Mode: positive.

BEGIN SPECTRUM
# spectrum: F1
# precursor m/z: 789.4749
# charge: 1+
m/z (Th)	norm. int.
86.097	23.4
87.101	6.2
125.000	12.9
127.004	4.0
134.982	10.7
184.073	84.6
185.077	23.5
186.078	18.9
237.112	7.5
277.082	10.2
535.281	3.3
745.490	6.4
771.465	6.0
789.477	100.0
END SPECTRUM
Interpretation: No annotation. Observed at 12.6 min.

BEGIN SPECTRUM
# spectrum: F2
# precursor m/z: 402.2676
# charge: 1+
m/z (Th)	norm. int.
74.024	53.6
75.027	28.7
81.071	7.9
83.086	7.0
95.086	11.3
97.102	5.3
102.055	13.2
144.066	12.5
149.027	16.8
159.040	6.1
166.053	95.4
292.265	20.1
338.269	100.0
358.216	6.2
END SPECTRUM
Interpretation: Ion C21H40NO4S+, likely [M+H]+ of C21H39NO4S; structure open. Observed at 12.6 min.
Annotated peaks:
m/z 338.269 C20H36NO3+ loss of CH4OS
m/z 292.265 C19H34NO+
m/z 166.053 C5H12NO3S+
m/z 149.027 C5H9O3S+
m/z 144.066 C6H10NO3+
m/z 102.055 C4H8NO2+
m/z 97.102 C7H13+
m/z 95.086 C7H11+
m/z 83.086 C6H11+
m/z 81.071 C6H9+
m/z 75.027 C3H7S+
m/z 74.024 C2H4NO2+

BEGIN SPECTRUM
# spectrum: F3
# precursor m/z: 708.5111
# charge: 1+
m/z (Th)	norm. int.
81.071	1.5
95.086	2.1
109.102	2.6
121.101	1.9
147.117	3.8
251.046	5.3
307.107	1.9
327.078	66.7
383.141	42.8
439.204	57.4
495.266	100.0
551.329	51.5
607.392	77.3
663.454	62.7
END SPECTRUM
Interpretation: Unassigned. Observed at 14.1 min.

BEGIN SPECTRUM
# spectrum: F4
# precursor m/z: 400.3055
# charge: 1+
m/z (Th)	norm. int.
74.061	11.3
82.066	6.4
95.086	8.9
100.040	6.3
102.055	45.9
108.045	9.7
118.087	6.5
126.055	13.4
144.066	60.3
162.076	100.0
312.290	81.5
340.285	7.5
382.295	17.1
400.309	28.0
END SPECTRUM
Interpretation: Ion C22H42NO5+, likely [M+H]+ of C22H41NO5; structure open. Observed at 13.9 min.
Annotated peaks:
m/z 400.309 precursor
m/z 382.295 C22H40NO4+ loss of H2O
m/z 340.285 C20H38NO3+ loss of C2H4O2
m/z 312.290 C19H38NO2+ loss of C3H4O3
m/z 162.076 C6H12NO4+
m/z 144.066 C6H10NO3+
m/z 126.055 C6H8NO2+
m/z 118.087 C5H12NO2+
m/z 108.045 C6H6NO+
m/z 102.055 C4H8NO2+
m/z 100.040 C4H6NO2+
m/z 95.086 C7H11+
m/z 82.066 C5H8N+
m/z 74.061 C3H8NO+

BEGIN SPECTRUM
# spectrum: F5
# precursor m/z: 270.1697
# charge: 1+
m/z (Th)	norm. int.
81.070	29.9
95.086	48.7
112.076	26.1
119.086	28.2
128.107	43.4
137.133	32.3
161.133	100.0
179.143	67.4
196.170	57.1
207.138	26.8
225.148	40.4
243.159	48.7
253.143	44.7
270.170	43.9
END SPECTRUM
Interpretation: Ion formula C14H24NO4+; adduct and structure open. Observed at 13.8 min.
Annotated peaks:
m/z 270.170 precursor
m/z 253.143 C14H21O4+ loss of NH3
m/z 243.159 C13H23O4+ loss of HCN
m/z 207.138 C13H19O2+ loss of CH5NO2
m/z 196.170 C12H22NO+ loss of C2H2O3
m/z 179.143 C12H19O+ loss of C2H5NO3
m/z 161.133 C12H17+
m/z 137.133 C10H17+
m/z 119.086 C9H11+
m/z 95.086 C7H11+
m/z 81.070 C6H9+

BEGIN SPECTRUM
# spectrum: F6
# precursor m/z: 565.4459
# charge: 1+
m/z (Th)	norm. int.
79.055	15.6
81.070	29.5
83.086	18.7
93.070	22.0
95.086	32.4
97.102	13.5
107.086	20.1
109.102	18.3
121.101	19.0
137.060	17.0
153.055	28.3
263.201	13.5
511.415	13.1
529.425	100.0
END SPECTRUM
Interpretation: Ion C34H61O6+, likely [M+H]+ of C34H60O6; structure open. Observed at 13.7 min.
Annotated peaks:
m/z 529.425 C34H57O4+ loss of 2 H2O
m/z 511.415 C34H55O3+ loss of 3 H2O
m/z 263.201 C17H27O2+
m/z 153.055 C8H9O3+
m/z 137.060 C8H9O2+
m/z 121.101 C9H13+
m/z 109.102 C8H13+
m/z 107.086 C8H11+
m/z 97.102 C7H13+
m/z 95.086 C7H11+
m/z 93.070 C7H9+
m/z 83.086 C6H11+
m/z 81.070 C6H9+
m/z 79.055 C6H7+

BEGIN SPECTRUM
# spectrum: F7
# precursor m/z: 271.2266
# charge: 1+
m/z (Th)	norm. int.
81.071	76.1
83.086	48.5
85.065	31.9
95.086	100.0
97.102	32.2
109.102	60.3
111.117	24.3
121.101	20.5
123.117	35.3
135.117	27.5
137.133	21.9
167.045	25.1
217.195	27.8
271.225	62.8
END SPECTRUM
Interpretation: Unassigned. Observed at 12.3 min.

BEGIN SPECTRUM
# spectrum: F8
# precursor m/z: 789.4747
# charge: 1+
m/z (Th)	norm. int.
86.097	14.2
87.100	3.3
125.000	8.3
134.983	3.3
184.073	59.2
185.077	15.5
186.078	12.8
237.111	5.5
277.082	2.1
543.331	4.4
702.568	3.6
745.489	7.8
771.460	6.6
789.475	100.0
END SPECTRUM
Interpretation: Not annotated. Observed at 12.6 min.

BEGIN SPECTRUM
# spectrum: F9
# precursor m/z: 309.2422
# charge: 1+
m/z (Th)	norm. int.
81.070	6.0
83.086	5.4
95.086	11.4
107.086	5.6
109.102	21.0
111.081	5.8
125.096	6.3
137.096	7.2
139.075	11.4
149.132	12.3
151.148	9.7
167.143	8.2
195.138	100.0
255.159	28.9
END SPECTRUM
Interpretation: Ion formula C19H33O3+; adduct and structure open. Observed at 12.5 min.
Annotated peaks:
m/z 195.138 C12H19O2+
m/z 167.143 C11H19O+
m/z 151.148 C11H19+
m/z 149.132 C11H17+
m/z 139.075 C8H11O2+
m/z 137.096 C9H13O+
m/z 125.096 C8H13O+
m/z 111.081 C7H11O+
m/z 109.102 C8H13+
m/z 107.086 C8H11+
m/z 95.086 C7H11+
m/z 83.086 C6H11+
m/z 81.070 C6H9+

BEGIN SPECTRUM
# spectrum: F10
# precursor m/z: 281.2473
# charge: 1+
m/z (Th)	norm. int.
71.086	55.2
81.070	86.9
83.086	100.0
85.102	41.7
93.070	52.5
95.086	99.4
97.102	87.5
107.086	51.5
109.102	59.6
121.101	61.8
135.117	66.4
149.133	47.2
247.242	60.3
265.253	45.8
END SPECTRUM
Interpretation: Ion formula C18H33O2+; adduct and structure open. Observed at 13.1 min.
Annotated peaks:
m/z 149.133 C11H17+
m/z 135.117 C10H15+
m/z 121.101 C9H13+
m/z 109.102 C8H13+
m/z 107.086 C8H11+
m/z 97.102 C7H13+
m/z 95.086 C7H11+
m/z 93.070 C7H9+
m/z 85.102 C6H13+
m/z 83.086 C6H11+
m/z 81.070 C6H9+
m/z 71.086 C5H11+

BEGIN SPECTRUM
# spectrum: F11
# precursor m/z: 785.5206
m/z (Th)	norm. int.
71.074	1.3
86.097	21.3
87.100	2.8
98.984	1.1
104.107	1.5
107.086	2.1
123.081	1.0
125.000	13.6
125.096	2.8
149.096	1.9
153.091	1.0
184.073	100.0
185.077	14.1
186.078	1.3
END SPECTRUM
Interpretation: Unassigned. Observed at 12.8 min.

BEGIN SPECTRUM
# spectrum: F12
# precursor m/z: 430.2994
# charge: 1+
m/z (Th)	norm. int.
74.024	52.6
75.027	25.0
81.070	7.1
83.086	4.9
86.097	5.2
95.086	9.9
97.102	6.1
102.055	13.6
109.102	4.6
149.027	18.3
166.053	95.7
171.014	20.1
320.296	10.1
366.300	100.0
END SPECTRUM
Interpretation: Ion C23H44NO4S+, likely [M+H]+ of C23H43NO4S; structure open. Observed at 12.5 min.
Annotated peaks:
m/z 366.300 C22H40NO3+ loss of CH4OS
m/z 320.296 C21H38NO+
m/z 166.053 C5H12NO3S+
m/z 149.027 C5H9O3S+
m/z 109.102 C8H13+
m/z 102.055 C4H8NO2+
m/z 97.102 C7H13+
m/z 95.086 C7H11+
m/z 86.097 C5H12N+
m/z 83.086 C6H11+
m/z 81.070 C6H9+
m/z 74.024 C2H4NO2+

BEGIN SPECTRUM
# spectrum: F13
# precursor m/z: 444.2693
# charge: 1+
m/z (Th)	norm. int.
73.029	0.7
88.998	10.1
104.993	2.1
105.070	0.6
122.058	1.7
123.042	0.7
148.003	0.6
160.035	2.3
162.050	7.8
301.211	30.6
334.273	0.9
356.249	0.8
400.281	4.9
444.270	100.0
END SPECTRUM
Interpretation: No confident match or formula. Observed at 14.0 min.

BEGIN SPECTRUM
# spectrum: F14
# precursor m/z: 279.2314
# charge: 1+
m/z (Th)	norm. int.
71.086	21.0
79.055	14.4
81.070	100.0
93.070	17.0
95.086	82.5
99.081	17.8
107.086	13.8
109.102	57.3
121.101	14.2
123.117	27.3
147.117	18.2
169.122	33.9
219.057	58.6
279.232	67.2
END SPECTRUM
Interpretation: Ion formula C18H31O2+; adduct and structure open. Observed at 12.8 min.
Annotated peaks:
m/z 279.232 precursor
m/z 169.122 C10H17O2+
m/z 147.117 C11H15+
m/z 123.117 C9H15+
m/z 121.101 C9H13+
m/z 109.102 C8H13+
m/z 107.086 C8H11+
m/z 99.081 C6H11O+
m/z 95.086 C7H11+
m/z 93.070 C7H9+
m/z 81.070 C6H9+
m/z 79.055 C6H7+
m/z 71.086 C5H11+

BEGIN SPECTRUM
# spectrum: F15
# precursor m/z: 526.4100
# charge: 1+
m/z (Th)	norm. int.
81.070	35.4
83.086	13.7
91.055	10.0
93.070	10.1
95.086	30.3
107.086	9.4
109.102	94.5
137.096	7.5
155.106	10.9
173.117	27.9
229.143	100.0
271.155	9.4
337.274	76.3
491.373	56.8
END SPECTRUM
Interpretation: Ion formula C30H56NO6+; adduct and structure open. Observed at 14.4 min.
Annotated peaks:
m/z 491.373 C30H51O5+ loss of H2O + NH3
m/z 337.274 C21H37O3+
m/z 271.155 C14H23O5+
m/z 229.143 C12H21O4+
m/z 173.117 C9H17O3+
m/z 155.106 C9H15O2+
m/z 137.096 C9H13O+
m/z 109.102 C8H13+
m/z 107.086 C8H11+
m/z 95.086 C7H11+
m/z 93.070 C7H9+
m/z 91.055 C7H7+
m/z 83.086 C6H11+
m/z 81.070 C6H9+

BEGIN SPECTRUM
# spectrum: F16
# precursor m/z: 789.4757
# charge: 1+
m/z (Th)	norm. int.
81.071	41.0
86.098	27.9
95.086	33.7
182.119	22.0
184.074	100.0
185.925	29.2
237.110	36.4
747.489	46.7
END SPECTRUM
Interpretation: No confident match or formula. Observed at 12.7 min.

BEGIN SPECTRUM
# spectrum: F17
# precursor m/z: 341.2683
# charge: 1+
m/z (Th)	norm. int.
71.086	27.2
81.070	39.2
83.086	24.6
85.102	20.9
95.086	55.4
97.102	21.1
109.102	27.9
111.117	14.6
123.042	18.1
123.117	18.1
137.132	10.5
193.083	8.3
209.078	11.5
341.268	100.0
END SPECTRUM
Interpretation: Ion formula C20H37O4+; adduct and structure open. Observed at 14.0 min.
Annotated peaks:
m/z 341.268 precursor
m/z 137.132 C10H17+
m/z 123.117 C9H15+
m/z 111.117 C8H15+
m/z 109.102 C8H13+
m/z 97.102 C7H13+
m/z 95.086 C7H11+
m/z 85.102 C6H13+
m/z 83.086 C6H11+
m/z 81.070 C6H9+
m/z 71.086 C5H11+

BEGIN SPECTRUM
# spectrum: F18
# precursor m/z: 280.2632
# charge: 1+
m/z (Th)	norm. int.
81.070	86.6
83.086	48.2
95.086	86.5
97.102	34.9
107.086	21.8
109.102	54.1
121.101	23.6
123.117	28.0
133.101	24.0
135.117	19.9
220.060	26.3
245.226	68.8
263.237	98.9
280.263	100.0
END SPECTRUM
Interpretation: Ion formula C18H34NO+; adduct and structure open. Class: Fatty Acyls. Observed at 13.7 min.
Annotated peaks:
m/z 280.263 precursor
m/z 263.237 C18H31O+ loss of NH3
m/z 245.226 C18H29+ loss of H2O + NH3
m/z 135.117 C10H15+
m/z 133.101 C10H13+
m/z 123.117 C9H15+
m/z 121.101 C9H13+
m/z 109.102 C8H13+
m/z 107.086 C8H11+
m/z 97.102 C7H13+
m/z 95.086 C7H11+
m/z 83.086 C6H11+
m/z 81.070 C6H9+

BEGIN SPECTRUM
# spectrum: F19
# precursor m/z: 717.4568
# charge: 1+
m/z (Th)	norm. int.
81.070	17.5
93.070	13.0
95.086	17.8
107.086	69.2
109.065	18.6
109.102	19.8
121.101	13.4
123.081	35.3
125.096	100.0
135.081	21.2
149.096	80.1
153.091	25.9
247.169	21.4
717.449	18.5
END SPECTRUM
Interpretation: Ion formula C41H65O10+; adduct and structure open. Observed at 13.0 min.
Annotated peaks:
m/z 247.169 C16H23O2+
m/z 153.091 C9H13O2+
m/z 149.096 C10H13O+
m/z 135.081 C9H11O+
m/z 125.096 C8H13O+
m/z 123.081 C8H11O+
m/z 121.101 C9H13+
m/z 109.102 C8H13+
m/z 109.065 C7H9O+
m/z 107.086 C8H11+
m/z 95.086 C7H11+
m/z 93.070 C7H9+
m/z 81.070 C6H9+

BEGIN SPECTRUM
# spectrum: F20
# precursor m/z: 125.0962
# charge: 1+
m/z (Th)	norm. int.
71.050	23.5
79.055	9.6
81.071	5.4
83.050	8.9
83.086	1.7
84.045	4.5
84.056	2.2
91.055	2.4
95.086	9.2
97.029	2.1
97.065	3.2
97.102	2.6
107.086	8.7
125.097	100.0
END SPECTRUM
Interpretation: Ion formula C8H13O+; adduct and structure open. Observed at 12.4 min.
Annotated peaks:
m/z 125.097 precursor
m/z 107.086 C8H11+ loss of H2O
m/z 97.102 C7H13+ loss of CO
m/z 97.065 C6H9O+ loss of C2H4
m/z 95.086 C7H11+ loss of CH2O
m/z 91.055 C7H7+ loss of CH6O
m/z 83.086 C6H11+ loss of C2H2O
m/z 83.050 C5H7O+ loss of C3H6
m/z 81.071 C6H9+ loss of C2H4O
m/z 79.055 C6H7+ loss of C2H6O
m/z 71.050 C4H7O+ loss of C4H6

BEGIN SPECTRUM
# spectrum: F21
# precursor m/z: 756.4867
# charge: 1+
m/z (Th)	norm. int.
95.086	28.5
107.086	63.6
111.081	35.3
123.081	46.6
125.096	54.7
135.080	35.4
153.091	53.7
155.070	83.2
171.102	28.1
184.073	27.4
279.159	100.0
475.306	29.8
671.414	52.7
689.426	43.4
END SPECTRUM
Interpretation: Ion C40H70NO12+, likely [M+NH4]+ of C40H66O12; structure open. Observed at 14.0 min.
Annotated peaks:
m/z 689.426 C39H61O10+ loss of CH9NO2
m/z 475.306 C28H43O6+
m/z 279.159 C16H23O4+
m/z 184.073 C9H12O4+•
m/z 171.102 C9H15O3+
m/z 155.070 C8H11O3+
m/z 153.091 C9H13O2+
m/z 135.080 C9H11O+
m/z 125.096 C8H13O+
m/z 123.081 C8H11O+
m/z 111.081 C7H11O+
m/z 107.086 C8H11+
m/z 95.086 C7H11+

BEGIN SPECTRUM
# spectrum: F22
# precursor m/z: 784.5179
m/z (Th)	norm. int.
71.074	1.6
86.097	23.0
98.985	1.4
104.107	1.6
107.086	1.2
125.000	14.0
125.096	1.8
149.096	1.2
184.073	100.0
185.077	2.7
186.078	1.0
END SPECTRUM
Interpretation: Unassigned. Observed at 12.8 min.

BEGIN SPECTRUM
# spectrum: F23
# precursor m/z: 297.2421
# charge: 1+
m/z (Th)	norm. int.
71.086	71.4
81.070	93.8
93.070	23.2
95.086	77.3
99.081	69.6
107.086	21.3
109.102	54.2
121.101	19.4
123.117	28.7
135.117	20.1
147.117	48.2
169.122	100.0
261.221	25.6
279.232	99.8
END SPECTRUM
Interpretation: Ion formula C18H33O3+; adduct and structure open. Observed at 12.8 min.
Annotated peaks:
m/z 279.232 C18H31O2+ loss of H2O
m/z 261.221 C18H29O+ loss of 2 H2O
m/z 169.122 C10H17O2+
m/z 147.117 C11H15+
m/z 135.117 C10H15+
m/z 123.117 C9H15+
m/z 121.101 C9H13+
m/z 109.102 C8H13+
m/z 107.086 C8H11+
m/z 99.081 C6H11O+
m/z 95.086 C7H11+
m/z 93.070 C7H9+
m/z 81.070 C6H9+
m/z 71.086 C5H11+

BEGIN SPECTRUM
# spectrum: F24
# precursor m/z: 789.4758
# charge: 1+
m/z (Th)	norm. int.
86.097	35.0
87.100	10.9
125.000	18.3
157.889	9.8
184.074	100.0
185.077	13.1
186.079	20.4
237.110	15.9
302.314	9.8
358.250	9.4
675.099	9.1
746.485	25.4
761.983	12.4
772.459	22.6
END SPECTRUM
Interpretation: Not annotated. Observed at 12.6 min.

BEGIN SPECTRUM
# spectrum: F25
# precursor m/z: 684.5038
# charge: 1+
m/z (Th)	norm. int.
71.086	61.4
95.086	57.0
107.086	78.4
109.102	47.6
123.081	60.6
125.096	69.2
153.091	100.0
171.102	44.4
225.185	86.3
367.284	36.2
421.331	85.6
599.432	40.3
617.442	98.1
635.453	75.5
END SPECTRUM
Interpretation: Ion C38H70NO9+, likely [M+NH4]+ of C38H66O9; structure open. Observed at 14.6 min.
Annotated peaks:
m/z 635.453 C37H63O8+ loss of CH7NO
m/z 617.442 C37H61O7+ loss of CH9NO2
m/z 599.432 C37H59O6+ loss of CH11NO3
m/z 421.331 C26H45O4+
m/z 367.284 C22H39O4+
m/z 225.185 C14H25O2+
m/z 171.102 C9H15O3+
m/z 153.091 C9H13O2+
m/z 125.096 C8H13O+
m/z 123.081 C8H11O+
m/z 109.102 C8H13+
m/z 107.086 C8H11+
m/z 95.086 C7H11+
m/z 71.086 C5H11+

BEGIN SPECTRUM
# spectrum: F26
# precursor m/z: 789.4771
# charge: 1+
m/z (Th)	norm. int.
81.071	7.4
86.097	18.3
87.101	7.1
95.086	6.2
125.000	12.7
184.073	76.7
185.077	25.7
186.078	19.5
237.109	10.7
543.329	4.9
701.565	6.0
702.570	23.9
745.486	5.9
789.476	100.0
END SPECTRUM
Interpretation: No annotation. Observed at 13.8 min.

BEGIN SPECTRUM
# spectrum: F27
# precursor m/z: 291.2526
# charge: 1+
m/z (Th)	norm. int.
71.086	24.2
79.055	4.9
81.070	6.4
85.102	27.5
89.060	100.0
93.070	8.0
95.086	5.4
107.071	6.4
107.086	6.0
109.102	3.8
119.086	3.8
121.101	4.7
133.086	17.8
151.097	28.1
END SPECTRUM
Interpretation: Ion C16H35O4+, likely [M+H]+ of C16H34O4; structure open. Observed at 12.4 min.
Structure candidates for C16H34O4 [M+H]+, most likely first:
2-[2-(2-decoxyethoxy)ethoxy]ethanol, CCCCCCCCCCOCCOCCOCCO: 0.30
2-[2-[2-(8-methylnonoxy)ethoxy]ethoxy]ethanol, CC(C)CCCCCCCOCCOCCOCCO: 0.16
2-[2-[2-(7-methylnonoxy)ethoxy]ethoxy]ethanol, CCC(C)CCCCCCOCCOCCOCCO: 0.06
2-[2-[2-(3-methylnonoxy)ethoxy]ethoxy]ethanol, CCCCCCC(C)CCOCCOCCOCCO: 0.06
not listed: 0.42
Annotated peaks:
m/z 151.097 C6H15O4+
m/z 121.101 C9H13+
m/z 107.086 C8H11+
m/z 107.071 C4H11O3+
m/z 95.086 C7H11+
m/z 93.070 C7H9+
m/z 85.102 C6H13+
m/z 81.070 C6H9+
m/z 79.055 C6H7+
m/z 71.086 C5H11+

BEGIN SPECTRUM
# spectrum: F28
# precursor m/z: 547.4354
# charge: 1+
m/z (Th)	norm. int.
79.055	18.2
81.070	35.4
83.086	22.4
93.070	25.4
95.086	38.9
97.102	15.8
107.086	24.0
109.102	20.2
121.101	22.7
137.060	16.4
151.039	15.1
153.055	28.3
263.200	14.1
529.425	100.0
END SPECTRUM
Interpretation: Ion formula C34H59O5+; adduct and structure open. Observed at 13.7 min.
Annotated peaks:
m/z 529.425 C34H57O4+ loss of H2O
m/z 263.200 C17H27O2+
m/z 153.055 C8H9O3+
m/z 151.039 C8H7O3+
m/z 137.060 C8H9O2+
m/z 121.101 C9H13+
m/z 109.102 C8H13+
m/z 107.086 C8H11+
m/z 97.102 C7H13+
m/z 95.086 C7H11+
m/z 93.070 C7H9+
m/z 83.086 C6H11+
m/z 81.070 C6H9+
m/z 79.055 C6H7+

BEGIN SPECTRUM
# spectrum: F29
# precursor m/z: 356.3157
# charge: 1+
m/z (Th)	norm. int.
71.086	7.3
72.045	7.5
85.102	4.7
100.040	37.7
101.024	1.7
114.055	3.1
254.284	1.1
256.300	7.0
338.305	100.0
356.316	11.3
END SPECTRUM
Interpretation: Ion C21H42NO3+, likely [M+H]+ of C21H41NO3; structure open. Observed at 14.7 min.
Structure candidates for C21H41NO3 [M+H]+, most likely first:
CCCCCCCCCCCCCCCCCNC(=O)CCC(=O)O (in silico): 0.24
not listed: 0.76
Annotated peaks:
m/z 356.316 precursor
m/z 338.305 C21H40NO2+ loss of H2O
m/z 256.300 C17H38N+
m/z 100.040 C4H6NO2+
m/z 85.102 C6H13+
m/z 72.045 C3H6NO+
m/z 71.086 C5H11+

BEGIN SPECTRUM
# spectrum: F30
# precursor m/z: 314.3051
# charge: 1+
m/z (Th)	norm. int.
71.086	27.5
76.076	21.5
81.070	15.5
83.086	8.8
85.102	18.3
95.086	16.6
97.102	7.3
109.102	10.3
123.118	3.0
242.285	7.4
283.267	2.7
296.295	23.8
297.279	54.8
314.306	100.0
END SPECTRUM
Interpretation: Tentative: Heptadecanoyl Ethanolamide (C19H39NO2, [M+H]+), CCCCCCCCCCCCCCCCC(=O)NCCO, or a close isomer. Lipid shorthand: NAE 17:0. Chain, branch and double-bond positions are not determined. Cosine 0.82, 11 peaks. Observed at 14.4 min.
Annotated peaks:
m/z 314.306 precursor
m/z 297.279 C19H37O2+ loss of NH3
m/z 296.295 C19H38NO+ loss of H2O
m/z 123.118 C9H15+
m/z 109.102 C8H13+
m/z 97.102 C7H13+
m/z 95.086 C7H11+
m/z 85.102 C6H13+
m/z 83.086 C6H11+
m/z 81.070 C6H9+
m/z 71.086 C5H11+

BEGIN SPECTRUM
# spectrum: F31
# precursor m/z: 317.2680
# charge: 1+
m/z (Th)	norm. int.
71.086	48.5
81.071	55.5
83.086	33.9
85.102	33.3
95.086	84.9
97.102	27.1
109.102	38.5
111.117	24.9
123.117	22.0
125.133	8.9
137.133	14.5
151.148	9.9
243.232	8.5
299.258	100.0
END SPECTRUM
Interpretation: [M+H]+ of MG 15:0, C18H36O4. Observed at 13.4 min.
Annotated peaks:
m/z 299.258 C18H35O3+ loss of H2O
m/z 243.232 C15H31O2+ loss of C3H6O2
m/z 151.148 C11H19+
m/z 137.133 C10H17+
m/z 125.133 C9H17+
m/z 123.117 C9H15+
m/z 111.117 C8H15+
m/z 109.102 C8H13+
m/z 97.102 C7H13+
m/z 95.086 C7H11+
m/z 85.102 C6H13+
m/z 83.086 C6H11+
m/z 81.071 C6H9+
m/z 71.086 C5H11+

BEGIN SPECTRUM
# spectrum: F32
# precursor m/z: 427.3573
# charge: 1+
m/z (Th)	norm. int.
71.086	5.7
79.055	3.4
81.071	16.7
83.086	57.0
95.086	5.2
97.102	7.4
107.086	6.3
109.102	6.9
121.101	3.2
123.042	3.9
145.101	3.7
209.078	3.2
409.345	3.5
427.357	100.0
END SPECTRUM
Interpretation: Ion formula C29H47O2+; adduct and structure open. Observed at 14.5 min.
Annotated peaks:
m/z 427.357 precursor
m/z 145.101 C11H13+
m/z 121.101 C9H13+
m/z 109.102 C8H13+
m/z 107.086 C8H11+
m/z 97.102 C7H13+
m/z 95.086 C7H11+
m/z 83.086 C6H11+
m/z 81.071 C6H9+
m/z 79.055 C6H7+
m/z 71.086 C5H11+

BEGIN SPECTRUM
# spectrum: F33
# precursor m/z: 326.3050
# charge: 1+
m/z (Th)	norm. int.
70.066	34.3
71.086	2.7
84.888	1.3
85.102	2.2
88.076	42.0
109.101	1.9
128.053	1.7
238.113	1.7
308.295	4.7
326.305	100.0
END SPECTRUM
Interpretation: Ion C20H40NO2+, likely [M+H]+ of C20H39NO2; structure open. Observed at 14.5 min.
Structure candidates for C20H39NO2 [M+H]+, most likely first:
1-(3-hydroxypyrrolidin-1-yl)hexadecan-1-one, CCCCCCCCCCCCCCCC(=O)N1CCC(O)C1: 0.15
not listed: 0.85
Annotated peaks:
m/z 326.305 precursor
m/z 308.295 C20H38NO+ loss of H2O
m/z 109.101 C8H13+
m/z 88.076 C4H10NO+
m/z 85.102 C6H13+
m/z 71.086 C5H11+
m/z 70.066 C4H8N+

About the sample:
Organism or sample type: Streptomyces clavuligerus
Acquired on: Q Exactive
Study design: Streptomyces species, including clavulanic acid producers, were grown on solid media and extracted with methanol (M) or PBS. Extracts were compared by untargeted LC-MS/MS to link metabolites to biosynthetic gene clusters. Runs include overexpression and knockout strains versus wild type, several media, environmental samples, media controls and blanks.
This injection: extract: methanol; genotype: nocE overexpression
Study: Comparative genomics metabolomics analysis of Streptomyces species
